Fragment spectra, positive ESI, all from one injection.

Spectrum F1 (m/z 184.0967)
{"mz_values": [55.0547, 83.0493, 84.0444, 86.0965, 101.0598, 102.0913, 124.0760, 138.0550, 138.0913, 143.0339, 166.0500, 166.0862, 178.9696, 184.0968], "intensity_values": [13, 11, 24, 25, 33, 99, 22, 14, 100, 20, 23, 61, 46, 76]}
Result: The ion is C9H14NO3+. (p = 1.00). Eluted at 31 s.
Annotated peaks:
- 184.0968 C9H14NO3+ precursor
- 166.0862 C9H12NO2+ (H2O lost)
- 138.0913 C8H12NO+ (CH2O2 lost)
- 138.0550 C7H8NO2+ (C2H6O lost)
- 124.0760 C7H10NO+ (C2H4O2 lost)
- 102.0913 C5H12NO+ (C4H2O2 lost)
- 101.0598 C5H9O2+ (C4H5NO lost)
- 86.0965 C5H12N+ (C4H2O3 lost)
- 84.0444 C4H6NO+
- 83.0493 C5H7O+
- 55.0547 C4H7+

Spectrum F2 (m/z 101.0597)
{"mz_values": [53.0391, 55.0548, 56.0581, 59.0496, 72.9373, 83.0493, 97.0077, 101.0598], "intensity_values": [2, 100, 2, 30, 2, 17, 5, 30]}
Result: The ion is C5H9O2+. Likely class: Lactones. (p = 1.00). Eluted at 42 s.
Annotated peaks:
- 101.0598 C5H9O2+ precursor
- 83.0493 C5H7O+ (H2O lost)
- 59.0496 C3H7O+ (C2H2O lost)
- 55.0548 C4H7+ (CH2O2 lost)

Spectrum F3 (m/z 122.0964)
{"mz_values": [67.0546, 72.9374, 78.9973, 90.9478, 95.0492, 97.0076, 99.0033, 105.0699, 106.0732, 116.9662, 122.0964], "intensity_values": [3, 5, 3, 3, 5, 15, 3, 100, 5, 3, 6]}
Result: The ion is C8H12N+. Likely class: Benzene and substituted derivatives. (p = 1.00). Eluted at 38 s.
Annotated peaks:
- 122.0964 C8H12N+ precursor
- 105.0699 C8H9+ (NH3 lost)

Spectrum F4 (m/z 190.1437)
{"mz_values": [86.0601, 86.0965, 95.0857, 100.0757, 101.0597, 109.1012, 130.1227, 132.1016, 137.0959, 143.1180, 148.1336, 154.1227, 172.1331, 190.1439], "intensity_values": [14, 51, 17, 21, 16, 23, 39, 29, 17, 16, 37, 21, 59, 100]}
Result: The ion is C9H20NO3+. (p = 0.92). Eluted at 35 s.
Annotated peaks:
- 190.1439 C9H20NO3+ precursor
- 172.1331 C9H18NO2+ (H2O lost)
- 154.1227 C9H16NO+ (2 H2O lost)
- 148.1336 C7H18NO2+ (C2H2O lost)
- 137.0959 C9H13O+ (2 H2O + NH3 lost)
- 132.1016 C6H14NO2+ (C3H6O lost)
- 130.1227 C7H16NO+ (C2H4O2 lost)
- 109.1012 C8H13+ (CH7NO3 lost)
- 101.0597 C5H9O2+ (C4H11NO lost)
- 100.0757 C5H10NO+ (C4H10O2 lost)
- 95.0857 C7H11+ (C2H9NO3 lost)
- 86.0965 C5H12N+
- 86.0601 C4H8NO+

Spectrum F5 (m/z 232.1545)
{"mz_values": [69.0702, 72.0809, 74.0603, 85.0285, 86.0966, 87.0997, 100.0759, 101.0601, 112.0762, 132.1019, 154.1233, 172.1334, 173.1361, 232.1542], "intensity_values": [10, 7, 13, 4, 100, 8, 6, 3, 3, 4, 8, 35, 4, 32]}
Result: The ion is C11H22NO4+. Likely class: Carboxylic acids and derivatives. (p = 1.00). Eluted at 40 s.
Annotated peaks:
- 232.1542 C11H22NO4+ precursor
- 172.1334 C9H18NO2+ (C2H4O2 lost)
- 154.1233 C9H16NO+ (C2H6O3 lost)
- 132.1019 C6H14NO2+
- 100.0759 C5H10NO+
- 86.0966 C5H12N+
- 74.0603 C3H8NO+
- 72.0809 C4H10N+
- 69.0702 C5H9+

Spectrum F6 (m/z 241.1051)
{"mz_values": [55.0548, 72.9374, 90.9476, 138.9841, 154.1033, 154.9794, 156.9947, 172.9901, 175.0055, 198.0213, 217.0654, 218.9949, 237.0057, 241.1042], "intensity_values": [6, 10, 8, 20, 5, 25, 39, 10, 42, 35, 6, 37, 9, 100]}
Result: No confident match or formula. Eluted at 41 s.

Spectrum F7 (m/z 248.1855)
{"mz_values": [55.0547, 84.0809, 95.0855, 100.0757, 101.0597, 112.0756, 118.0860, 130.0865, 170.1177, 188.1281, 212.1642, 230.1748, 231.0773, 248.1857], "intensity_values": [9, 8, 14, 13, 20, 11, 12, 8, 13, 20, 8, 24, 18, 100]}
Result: The ion is C12H26NO4+. (p = 0.95). Eluted at 31 s.
Annotated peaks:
- 248.1857 C12H26NO4+ precursor
- 230.1748 C12H24NO3+ (H2O lost)
- 212.1642 C12H22NO2+ (2 H2O lost)
- 188.1281 C9H18NO3+ (C3H8O lost)
- 170.1177 C9H16NO2+ (C3H10O2 lost)
- 130.0865 C6H12NO2+
- 118.0860 C5H12NO2+
- 112.0756 C6H10NO+
- 101.0597 C5H9O2+
- 100.0757 C5H10NO+
- 95.0855 C7H11+
- 84.0809 C5H10N+
- 55.0547 C4H7+

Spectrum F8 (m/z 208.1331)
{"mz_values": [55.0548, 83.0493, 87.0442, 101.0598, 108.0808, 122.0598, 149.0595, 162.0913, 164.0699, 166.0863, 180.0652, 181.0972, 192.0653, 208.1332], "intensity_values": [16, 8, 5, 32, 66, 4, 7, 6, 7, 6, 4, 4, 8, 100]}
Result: The ion is C12H18NO2+. (p = 1.00). Eluted at 31 s.
Annotated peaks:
- 208.1332 C12H18NO2+ precursor
- 166.0863 C9H12NO2+ (C3H6 lost)
- 164.0699 C9H10NO2+ (C3H8 lost)
- 162.0913 C10H12NO+ (C2H6O lost)
- 149.0595 C9H9O2+ (C3H9N lost)
- 122.0598 C7H8NO+ (C5H10O lost)
- 108.0808 C7H10N+
- 101.0598 C5H9O2+
- 87.0442 C4H7O2+
- 83.0493 C5H7O+
- 55.0548 C4H7+

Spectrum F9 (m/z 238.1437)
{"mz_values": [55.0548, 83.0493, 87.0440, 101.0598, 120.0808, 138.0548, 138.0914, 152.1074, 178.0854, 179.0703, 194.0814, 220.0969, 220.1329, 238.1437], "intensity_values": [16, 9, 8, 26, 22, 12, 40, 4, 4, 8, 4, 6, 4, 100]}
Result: The ion is C13H20NO3+. (p = 0.99). Eluted at 30 s.
Annotated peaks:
- 238.1437 C13H20NO3+ precursor
- 220.1329 C13H18NO2+ (H2O lost)
- 194.0814 C10H12NO3+ (C3H8 lost)
- 179.0703 C10H11O3+ (C3H9N lost)
- 178.0854 C10H12NO2+ (C3H8O lost)
- 152.1074 C9H14NO+ (C4H6O2 lost)
- 138.0914 C8H12NO+
- 138.0548 C7H8NO2+
- 120.0808 C8H10N+
- 101.0598 C5H9O2+
- 87.0440 C4H7O2+
- 83.0493 C5H7O+
- 55.0548 C4H7+
Chance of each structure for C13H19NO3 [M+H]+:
- 7-Angelylretronecine, CC=C(C)C(=O)OC1CCN2CC=C(CO)C12 0.38
- CC=C(C)C(=O)OCC1=CCN2CCC(O)C12 0.07
- CC=C(C)C(=O)OCC1=CCN2CC(O)CC12 0.06
- CC=C(C)C(=O)OC1CC2C(CO)=CCN2C1 0.05
- something else 0.44

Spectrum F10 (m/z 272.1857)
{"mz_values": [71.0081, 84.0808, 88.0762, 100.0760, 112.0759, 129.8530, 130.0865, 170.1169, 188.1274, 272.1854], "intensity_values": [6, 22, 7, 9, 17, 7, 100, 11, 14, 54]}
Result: The ion is C14H26NO4+. (p = 0.97). Eluted at 40 s.
Annotated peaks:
- 272.1854 C14H26NO4+ precursor
- 188.1274 C9H18NO3+ (C5H8O lost)
- 170.1169 C9H16NO2+
- 130.0865 C6H12NO2+
- 112.0759 C6H10NO+
- 100.0760 C5H10NO+
- 88.0762 C4H10NO+
- 84.0808 C5H10N+

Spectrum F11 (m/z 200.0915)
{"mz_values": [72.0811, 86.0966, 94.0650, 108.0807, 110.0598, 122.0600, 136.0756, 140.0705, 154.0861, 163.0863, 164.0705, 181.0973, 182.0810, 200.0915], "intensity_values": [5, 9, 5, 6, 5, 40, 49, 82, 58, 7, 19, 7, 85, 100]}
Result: The ion is C9H14NO4+. (p = 1.00). Eluted at 30 s.
Annotated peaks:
- 200.0915 C9H14NO4+ precursor
- 182.0810 C9H12NO3+ (H2O lost)
- 164.0705 C9H10NO2+ (2 H2O lost)
- 154.0861 C8H12NO2+ (CH2O2 lost)
- 140.0705 C7H10NO2+ (C2H4O2 lost)
- 136.0756 C8H10NO+ (CH2O2 + H2O lost)
- 122.0600 C7H8NO+ (C2H6O3 lost)
- 110.0598 C6H8NO+ (C3H6O3 lost)
- 108.0807 C7H10N+ (C2H4O4 lost)
- 94.0650 C6H8N+
- 86.0966 C5H12N+
- 72.0811 C4H10N+

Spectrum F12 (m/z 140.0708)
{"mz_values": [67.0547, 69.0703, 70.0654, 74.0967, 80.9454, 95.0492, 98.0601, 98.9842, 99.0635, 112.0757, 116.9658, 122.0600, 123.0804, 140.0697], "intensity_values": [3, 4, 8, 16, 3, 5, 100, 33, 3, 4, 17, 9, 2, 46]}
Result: The ion is C7H10NO2+. (p = 0.96). Eluted at 34 s.
Annotated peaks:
- 140.0697 C7H10NO2+ precursor
- 122.0600 C7H8NO+ (H2O lost)
- 112.0757 C6H10NO+ (CO lost)
- 98.0601 C5H8NO+ (C2H2O lost)
- 95.0492 C6H7O+ (CH3NO lost)
- 70.0654 C4H8N+ (C3H2O2 lost)
Chance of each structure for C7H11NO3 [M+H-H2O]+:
- 2-oxo-1-pyrrolidinepropionate, O=C(O)CCN1CCCC1=O 0.25
- something else 0.75

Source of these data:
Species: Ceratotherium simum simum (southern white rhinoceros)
Mass spectrometer: Q Exactive
Latitude and longitude as deposited: 32.88 N, 117.23 W
Health: healthy
Setting: zoo
Sex: female
Material: feces
Extract: methanol-water (1:1)
Method: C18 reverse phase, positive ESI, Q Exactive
Study: SD Zoo - Rhino fecal samples 2019
Tags: Rhino, fecal
